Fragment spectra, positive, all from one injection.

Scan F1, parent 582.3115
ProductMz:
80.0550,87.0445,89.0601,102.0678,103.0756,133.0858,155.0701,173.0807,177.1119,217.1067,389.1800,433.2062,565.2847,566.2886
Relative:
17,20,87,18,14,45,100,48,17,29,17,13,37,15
C26H48NO13+; most likely C26H44O13 as [M+NH4]+. No structure assigned. Retention 258 s.
Peak assignments: 565.2847 C26H45O13+; 433.2062 C20H33O10+; 389.1800 C18H29O9+; 217.1067 C10H17O5+; 177.1119 C8H17O4+; 173.0807 C8H13O4+; 103.0756 C5H11O2+; 89.0601 C4H9O2+; 87.0445 C4H7O2+

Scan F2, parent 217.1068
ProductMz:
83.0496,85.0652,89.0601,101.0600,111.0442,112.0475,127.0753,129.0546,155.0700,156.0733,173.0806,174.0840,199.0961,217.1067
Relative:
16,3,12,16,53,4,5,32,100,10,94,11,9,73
Composition C10H17O5+; not identified further. May be an in-source fragment. Retention 262 s.
Peak assignments: 217.1067 C10H17O5+ (precursor); 199.0961 C10H15O4+; 173.0806 C8H13O4+; 129.0546 C6H9O3+; 127.0753 C7H11O2+; 111.0442 C6H7O2+; 101.0600 C5H9O2+; 89.0601 C4H9O2+; 83.0496 C5H7O+

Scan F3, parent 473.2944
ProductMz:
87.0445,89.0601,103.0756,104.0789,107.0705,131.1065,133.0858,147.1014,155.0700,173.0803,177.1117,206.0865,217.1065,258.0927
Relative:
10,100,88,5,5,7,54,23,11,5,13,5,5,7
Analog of undecaethylene glycol (OCCOCCOCCOCCOCCOCCOCCOCCOCCOCCOCCO); mass difference -30.0106, -CH2O. Formula C21H44O11, [M+H]+. The formula is firmer than the structure. Retention 263 s.
Peak assignments: 177.1117 C8H17O4+; 147.1014 C7H15O3+; 107.0705 C4H11O3+; 103.0756 C5H11O2+; 89.0601 C4H9O2+; 87.0445 C4H7O2+

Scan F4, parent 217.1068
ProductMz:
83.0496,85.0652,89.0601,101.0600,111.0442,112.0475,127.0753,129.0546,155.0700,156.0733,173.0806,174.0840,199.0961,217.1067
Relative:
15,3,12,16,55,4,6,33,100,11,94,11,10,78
Composition C10H17O5+; not identified further. May be an in-source fragment. Retention 268 s.
Peak assignments: 217.1067 C10H17O5+ (precursor); 199.0961 C10H15O4+; 173.0806 C8H13O4+; 129.0546 C6H9O3+; 127.0753 C7H11O2+; 111.0442 C6H7O2+; 101.0600 C5H9O2+; 89.0601 C4H9O2+; 83.0496 C5H7O+

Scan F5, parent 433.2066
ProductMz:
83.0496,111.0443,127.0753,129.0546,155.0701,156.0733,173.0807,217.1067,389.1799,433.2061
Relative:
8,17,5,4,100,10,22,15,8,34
Composition C20H33O10+; not identified further. May be an in-source fragment. Retention 271 s.
Peak assignments: 433.2061 C20H33O10+ (precursor); 389.1799 C18H29O9+; 217.1067 C10H17O5+; 173.0807 C8H13O4+; 127.0753 C7H11O2+; 111.0443 C6H7O2+; 83.0496 C5H7O+

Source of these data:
Species: Homo sapiens
Instrument: Q Exactive
Preparation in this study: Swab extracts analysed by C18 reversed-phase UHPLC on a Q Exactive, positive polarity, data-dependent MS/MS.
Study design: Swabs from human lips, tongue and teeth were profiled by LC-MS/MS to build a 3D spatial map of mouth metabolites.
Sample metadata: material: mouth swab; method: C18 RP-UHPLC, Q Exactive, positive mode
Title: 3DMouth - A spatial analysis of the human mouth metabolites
Tags: Human, Swab, Mouth, Teeth
